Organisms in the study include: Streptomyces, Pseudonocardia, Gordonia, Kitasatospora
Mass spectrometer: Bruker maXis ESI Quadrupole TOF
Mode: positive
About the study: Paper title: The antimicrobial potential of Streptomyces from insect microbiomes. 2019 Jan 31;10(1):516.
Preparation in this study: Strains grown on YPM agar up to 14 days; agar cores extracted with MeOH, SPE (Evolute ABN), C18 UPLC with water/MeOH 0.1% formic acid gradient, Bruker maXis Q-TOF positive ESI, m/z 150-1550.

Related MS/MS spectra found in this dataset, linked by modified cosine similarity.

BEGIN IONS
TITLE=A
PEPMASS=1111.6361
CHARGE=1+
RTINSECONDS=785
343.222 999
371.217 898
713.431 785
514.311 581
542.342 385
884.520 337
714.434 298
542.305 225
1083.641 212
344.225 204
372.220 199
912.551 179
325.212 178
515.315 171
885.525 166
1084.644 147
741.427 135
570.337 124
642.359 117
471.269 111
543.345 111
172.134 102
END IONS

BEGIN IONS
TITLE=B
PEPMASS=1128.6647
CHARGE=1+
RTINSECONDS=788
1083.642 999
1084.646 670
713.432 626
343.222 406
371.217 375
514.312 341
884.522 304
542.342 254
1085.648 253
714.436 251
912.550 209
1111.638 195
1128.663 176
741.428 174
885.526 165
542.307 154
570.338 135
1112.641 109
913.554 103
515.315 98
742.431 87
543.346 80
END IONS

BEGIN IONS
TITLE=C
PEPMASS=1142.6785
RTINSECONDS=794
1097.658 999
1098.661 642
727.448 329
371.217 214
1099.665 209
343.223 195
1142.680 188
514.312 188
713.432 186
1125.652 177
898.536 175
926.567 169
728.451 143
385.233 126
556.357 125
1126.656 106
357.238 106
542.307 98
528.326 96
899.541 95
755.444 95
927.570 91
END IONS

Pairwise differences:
C = B +CH2 (14.014)
B = A +H3N (17.029)

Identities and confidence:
B: C54H90N6O18, [M+NH4]+: valinomycin or an isomer (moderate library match). CC1OC(=O)C(C(C)C)NC(=O)C(C(C)C)OC(=O)C(C(C)C)NC(=O)C(C)OC(=O)C(C(C)C)NC(=O)C(C(C)C)OC(=O)C(C(C)C)NC(=O)C(C)OC(=O)C(C(C)C)NC(=O)C(C(C)C)OC(=O)C(C(C)C)NC1=O. (Organic acids and derivatives > Peptidomimetics)
C: Propagated from B (+CH2): C55H92N6O18 as [M+NH4]+. Suggests one more CH2 (methylated form or homolog).
A: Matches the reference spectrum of valinomycin. Formula C54H90N6O18, ion [M+H]+, structure O1C(=O)C(C(C)C)NC(=O)C(C)OC(=O)C(C(C)C)NC(=O)C(C(C)C)OC(=O)C(C(C)C)NC(=O)C(C)OC(=O)C(C(C)C)NC(=O)C(C(C)C)OC(=O)C(C(C)C)NC(=O)C(C)OC(=O)C(C(C)C)NC(=O)C1C(C)C.
